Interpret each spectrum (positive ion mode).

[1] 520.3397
dominant: m/z 184.074, 520.339 [C26H51NO7P+ precursor]
minor: m/z 86.096, 104.107 [C5H14NO+], 125.000 [C2H6O4P+], 185.076, 258.111, 337.275, 502.330 [C26H49NO6P+]
Result: LPC 18:2, C26H50NO7P, [M+H]+; lysophosphatidylcholine by its class-specific fragments. Retention time: 7.1 min.

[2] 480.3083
dominant: m/z 339.290 [C21H39O3+]
intermediate: m/z 340.292
minor: m/z 83.084, 109.100, 126.022, 135.115, 184.068, 216.063, 265.253, 337.275 [C21H37O3+], 461.332, 464.282, 478.296, 480.311 [C23H47NO7P+ precursor]
Result: Lipid: LPE 18:1 (C23H46NO7P, [M+H]+). Retention time: 7.5 min.

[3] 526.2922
dominant: m/z 385.272 [C25H37O3+], 526.292 [C27H45NO7P+ precursor]
intermediate: m/z 386.277, 508.284 [C27H43NO6P+], 523.348, 524.273
minor: m/z 131.086 [C10H11+], 184.075, 186.079, 216.066 [C12H10NO3+], 354.281 [C24H36NO+], 481.228, 509.285, 524.334
Result: Ion formula C27H45NO7P+; adduct and structure open. Class: Glycerophospholipids. Confidence 1.00. Retention time: 7.1 min.

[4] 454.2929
dominant: m/z 313.274 [C19H37O3+]
intermediate: m/z 314.278, 454.290 [C21H45NO7P+ precursor]
minor: m/z 95.088, 239.239 [C16H31O+], 253.160, 282.287, 299.199, 311.264, 313.212, 314.243, 431.202, 437.317, 452.346
Result: [M+H]+ of LPE 16:0, C21H44NO7P (rule-based lipid annotation). Retention time: 7.2 min.

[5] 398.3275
dominant: m/z 398.328 [C23H44NO4+ precursor]
intermediate: m/z 85.028 [C4H5O2+]
minor: m/z 83.086, 95.085, 111.118, 144.103 [C7H14NO2+], 145.102, 161.131 [C12H17+], 215.181, 295.149, 339.257, 377.241, 396.265, 396.310
Result: CAR 16:1, C23H43NO4, [M+H]+; acylcarnitine by its class-specific fragments. Retention time: 7.3 min.

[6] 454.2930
dominant: m/z 313.274 [C19H37O3+], 454.291 [C21H45NO7P+ precursor]
intermediate: m/z 314.279, 436.283 [C21H43NO6P+]
minor: m/z 179.049, 198.052, 216.062 [C5H15NO6P+], 282.280 [C18H36NO+], 283.283, 315.282, 393.238 [C19H38O6P+], 437.282
Result: [M+H]+ of LPE 16:0, C21H44NO7P (rule-based lipid annotation). Retention time: 7.3 min.

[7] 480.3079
dominant: m/z 339.289 [C21H39O3+], 480.308 [C23H47NO7P+ precursor]
intermediate: m/z 340.292
minor: m/z 121.100, 216.067, 308.296 [C20H38NO+], 309.302, 419.253, 462.297 [C23H45NO6P+], 463.300, 464.287, 478.296
Result: Level 3: LPE 18:1 | C23H46NO7P | [M+H]+. Retention time: 7.6 min.

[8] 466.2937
dominant: m/z 325.274 [C20H37O3+], 466.293
intermediate: m/z 326.277, 448.281 [C22H43NO6P+]
minor: m/z 104.107, 142.027, 184.075, 251.240, 294.280 [C19H36NO+], 325.220, 405.245, 431.322, 464.291, 464.319
Result: LPE 17:1, C22H44NO7P, [M+H]+; lysophosphatidylethanolamine by its class-specific fragments. Retention time: 7.2 min.

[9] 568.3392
dominant: m/z 184.074, 568.344 [C28H52NNaO7P+ precursor]
intermediate: m/z 104.106 [C5H14NO+], 507.246, 566.327
minor: m/z 86.099, 105.111, 146.980 [C2H5NaO4P+], 173.134 [C13H17+], 413.216, 508.253, 509.275, 565.354, 566.375
Result: Ion formula C28H52NNaO7P+; adduct and structure open. Class: Glycerophospholipids. This ion alone may not settle the call. Confidence 0.97. Retention time: 7.5 min.

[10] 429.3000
dominant: m/z 411.291 [C27H39O3+], 429.300 [C27H41O4+ precursor]
intermediate: m/z 353.247 [C24H33O2+], 412.294
minor: m/z 135.118 [C10H15+], 155.087 [C12H11+], 165.095, 169.101 [C13H13+], 173.097 [C12H13O+], 183.117 [C14H15+], 210.141, 227.142 [C16H19O+], 267.173 [C19H23O+], 393.277 [C27H37O2+]
Result: Ion formula C27H41O4+; adduct and structure open. Class: Steroids and steroid derivatives. Confidence 1.00. Retention time: 7.2 min.

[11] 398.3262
dominant: m/z 398.327 [C23H44NO4+ precursor]
intermediate: m/z 85.027 [C4H5O2+], 396.310
minor: m/z 81.069 [C6H9+], 120.080 [C8H10N+], 144.101 [C7H14NO2+], 195.116 [C15H15+], 273.126, 295.157, 324.169, 339.254 [C20H35O4+], 340.253, 351.181, 381.275
Result: Level 3: CAR 16:1 | C23H43NO4 | [M+H]+. The chain is known only by its carbons and double bonds. Retention time: 7.3 min.

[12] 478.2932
dominant: m/z 337.274 [C21H37O3+], 478.291 [C23H45NO7P+ precursor]
intermediate: m/z 184.074, 338.278, 460.286 [C23H43NO6P+]
minor: m/z 104.106 [C5H14NO+], 133.103, 135.119, 216.062 [C5H15NO6P+], 257.223, 303.231 [C20H31O2+], 306.277 [C20H36NO+], 433.259, 464.287
Result: Ion formula C23H45NO7P+; adduct and structure open. Class: Glycerophospholipids. Confidence 1.00. Retention time: 7.1 min.

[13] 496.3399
dominant: m/z 184.074, 496.340 [C24H51NO7P+ precursor]
minor: m/z 124.999 [C2H6O4P+], 185.078, 494.323
Result: Ion formula C24H51NO7P+; adduct and structure open. Class: Glycerophospholipids. Confidence 0.99. Retention time: 7.2 min.

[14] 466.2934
dominant: m/z 325.275 [C20H37O3+]
intermediate: m/z 326.280
minor: m/z 104.107 [C5H14NO+], 135.121, 160.043, 184.071, 224.183, 294.276, 327.284, 429.328, 448.284, 464.284, 464.333, 466.297 [C22H45NO7P+ precursor]
Result: Ion formula C22H45NO7P+; adduct and structure open. Class: Glycerophospholipids. Confidence 0.91. Retention time: 7.1 min.

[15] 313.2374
dominant: m/z 203.180 [C15H23+], 221.190 [C15H25O+]
intermediate: m/z 81.070 [C6H9+], 95.086 [C7H11+], 109.101 [C8H13+], 123.120, 135.117 [C10H15+], 163.147 [C12H19+]
minor: m/z 137.132 [C10H17+], 139.112 [C9H15O+], 191.177 [C14H23+], 219.173 [C15H23O+], 265.245, 311.161
Result: Ion formula C18H33O4+; adduct and structure open. Confidence 0.97. Retention time: 7.3 min.

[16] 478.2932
dominant: m/z 337.274 [C21H37O3+], 478.293 [C23H45NO7P+ precursor]
intermediate: m/z 184.074, 338.278, 460.279 [C23H43NO6P+]
minor: m/z 104.107 [C5H14NO+], 123.117 [C9H15+], 216.062 [C5H15NO6P+], 257.224 [C19H29+], 303.229 [C20H31O2+], 306.279 [C20H36NO+], 417.241 [C21H38O6P+], 433.257, 461.288
Result: Ion formula C23H45NO7P+; adduct and structure open. Class: Glycerophospholipids. Confidence 1.00. Retention time: 7.1 min.

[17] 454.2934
dominant: m/z 313.272 [C19H37O3+]
intermediate: m/z 314.276
minor: m/z 81.071, 85.099, 265.182, 282.280 [C18H36NO+], 315.281, 351.683, 399.295, 434.295, 435.309, 452.286, 452.346, 454.294 [C21H45NO7P+ precursor]
Result: Fragments are those of a lysophosphatidylethanolamine. Mass fits LPE 16:0, C21H44NO7P, as [M+H]+. Retention time: 7.3 min.

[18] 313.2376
dominant: m/z 221.191 [C15H25O+]
intermediate: m/z 121.100 [C9H13+], 135.115 [C10H15+], 203.179 [C15H23+], 222.194, 293.214, 295.225 [C18H31O3+]
minor: m/z 137.094 [C9H13O+], 139.112 [C9H15O+], 147.119, 165.134, 200.117, 311.234, 313.239
Result: Ion formula C18H33O4+; adduct and structure open. Confidence 0.97. Retention time: 7.3 min.

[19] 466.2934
dominant: m/z 325.275 [C20H37O3+], 466.294 [C22H45NO7P+ precursor]
intermediate: m/z 326.276
minor: m/z 91.054, 95.087, 104.107, 122.028, 216.061 [C5H15NO6P+], 294.281 [C19H36NO+], 411.283, 448.278 [C22H43NO6P+], 449.279, 464.281, 464.354
Result: [M+H]+ of LPE 17:1, C22H44NO7P (rule-based lipid annotation). Retention time: 7.2 min.

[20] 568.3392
dominant: m/z 184.073 [C5H15NO4P+], 568.338 [C30H51NO7P+ precursor]
minor: m/z 86.097 [C5H12N+], 88.040, 104.110, 125.000 [C2H6O4P+], 126.024, 146.980, 185.080 [C9H13O4+], 333.202, 507.252, 565.324, 565.365, 566.324
Result: Ion formula C30H51NO7P+; adduct and structure open. Class: Glycerophospholipids. Confidence 0.99. Retention time: 7.1 min.

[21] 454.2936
dominant: m/z 313.274 [C19H37O3+]
intermediate: m/z 314.277
minor: m/z 99.118 [C7H15+], 111.117, 123.116, 184.080, 216.061, 239.241, 257.249 [C16H33O2+], 311.261, 313.236, 434.300, 452.295, 454.292 [C21H45NO7P+ precursor]
Result: lysophosphatidylethanolamine; LPE 16:0; C21H44NO7P; [M+H]+. Retention time: 7.2 min.

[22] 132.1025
dominant: m/z 86.096 [C5H12N+], 132.102 [C6H14NO2+ precursor]
minor: m/z 113.961, 114.965
Result: Likely formula C6H13NO2 ([M+H]+, ion C6H14NO2+). Class: Carboxylic acids and derivatives. Confidence 0.97. Retention time: 7.1 min.
Structure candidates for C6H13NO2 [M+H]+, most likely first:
  Isoleucine, CCC(C)C(N)C(=O)O (30%)
  Leucine, CC(C)CC(N)C(=O)O (5%)
  something else (65%)

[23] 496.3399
dominant: m/z 184.074, 496.339 [C24H51NO7P+ precursor]
minor: m/z 104.107 [C5H14NO+], 125.000 [C2H6O4P+], 185.077, 313.274 [C19H37O3+], 478.324, 494.320
Result: LPC 16:0, C24H50NO7P, [M+H]+; lysophosphatidylcholine by its class-specific fragments. Retention time: 7.4 min.

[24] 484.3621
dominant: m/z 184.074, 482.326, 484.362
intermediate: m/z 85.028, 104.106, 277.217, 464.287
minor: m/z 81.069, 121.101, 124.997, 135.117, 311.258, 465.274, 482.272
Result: Unknown. Retention time: 7.2 min.

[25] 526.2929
dominant: m/z 339.286 [C21H39O3+], 385.270, 506.328, 526.299
intermediate: m/z 93.070 [C7H9+], 119.086 [C9H11+], 126.021, 145.103 [C11H13+], 340.288, 387.288 [C25H39O3+], 508.364, 523.327, 524.300, 524.346
Result: Formula only (level 4): ion C27H45NO7P+; adduct uncertain. Retention time: 7.4 min.

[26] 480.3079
dominant: m/z 339.290 [C21H39O3+]
intermediate: m/z 340.293
minor: m/z 81.071, 109.102, 135.118, 184.076, 308.294, 337.274 [C21H37O3+], 341.296, 464.281, 478.294, 480.306 [C23H47NO7P+ precursor]
Result: [M+H]+ of LPE 18:1, C23H46NO7P (rule-based lipid annotation). Retention time: 7.5 min.

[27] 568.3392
dominant: m/z 184.074, 568.339 [C30H51NO7P+ precursor]
intermediate: m/z 566.322
minor: m/z 86.095 [C5H12N+], 104.106 [C5H14NO+], 137.092, 146.977, 185.076, 385.275, 507.245, 508.260, 550.336, 552.319, 565.320
Result: Ion formula C30H51NO7P+; adduct and structure open. Class: Glycerophospholipids. Confidence 0.99. Retention time: 7.1 min.

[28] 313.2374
dominant: m/z 221.189 [C15H25O+]
intermediate: m/z 123.118 [C9H15+], 139.111 [C9H15O+], 203.181 [C15H23+]
minor: m/z 95.085 [C7H11+], 109.098, 116.069, 145.101 [C11H13+], 147.111, 163.150 [C12H19+], 187.107, 191.177, 199.113, 295.238
Result: Ion formula C18H33O4+; adduct and structure open. Confidence 0.92. Retention time: 7.3 min.

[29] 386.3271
dominant: m/z 386.328 [C22H44NO4+ precursor]
intermediate: m/z 85.028 [C4H5O2+]
minor: m/z 84.081 [C5H10N+], 95.085 [C7H11+], 101.072, 126.026, 136.125, 144.102 [C7H14NO2+], 151.148 [C11H19+], 159.029, 244.252, 326.208, 384.306, 384.340
Result: acylcarnitine; CAR 15:0; C22H43NO4; [M+H]+. Retention time: 7.5 min.

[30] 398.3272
dominant: m/z 398.327 [C23H44NO4+ precursor]
intermediate: m/z 85.028 [C4H5O2+]
minor: m/z 93.068 [C7H9+], 109.102 [C8H13+], 111.082, 135.118 [C10H15+], 192.051, 219.210 [C16H27+], 269.179, 295.236, 296.291, 317.210, 339.247, 396.311
Result: Ion formula C23H44NO4+; adduct and structure open. Class: Fatty Acyls. Confidence 0.97. Retention time: 7.3 min.

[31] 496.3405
dominant: m/z 184.074
intermediate: m/z 494.325, 496.341 [C24H51NO7P+ precursor]
minor: m/z 86.098, 104.107 [C5H14NO+], 125.001 [C2H6O4P+], 185.077
Result: Fragments are those of a lysophosphatidylcholine. Mass fits LPC 16:0, C24H50NO7P, as [M+H]+. Retention time: 7.2 min.

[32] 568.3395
dominant: m/z 184.075, 568.339 [C30H51NO7P+ precursor]
intermediate: m/z 104.107 [C5H14NO+], 566.322
minor: m/z 86.095 [C5H12N+], 105.110, 125.004, 145.102, 173.130, 185.080, 507.247, 508.247, 550.326 [C30H49NO6P+], 565.388
Result: Lipid: LPC 22:6 (C30H50NO7P, [M+H]+). Retention time: 7.3 min.

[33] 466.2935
dominant: m/z 325.274 [C20H37O3+]
intermediate: m/z 326.278, 466.290 [C22H45NO7P+ precursor]
minor: m/z 83.086, 119.087, 184.070, 195.047, 212.921, 294.279 [C19H36NO+], 326.237, 405.246, 448.283 [C22H43NO6P+], 449.287, 464.286
Result: LPE 17:1, C22H44NO7P, [M+H]+; lysophosphatidylethanolamine by its class-specific fragments. Double-bond position and branching are not determined. Retention time: 7.2 min.

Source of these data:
Sample origin: Mus musculus
Acquired on: maXis
Sample: strain: C57Bl/6; genotype: Cd8a knockout; method: reverse phase C18, ESI positive, maXis Impact HD; health: NASH, obesity, HCC,CD8KO, ABX; time: 11 months; antibiotics: ampicillin, vancomycin, neomycin, metronidazole; material: feces; treatment: high-fat diet; extract: ethanol-water (9:1)
Title: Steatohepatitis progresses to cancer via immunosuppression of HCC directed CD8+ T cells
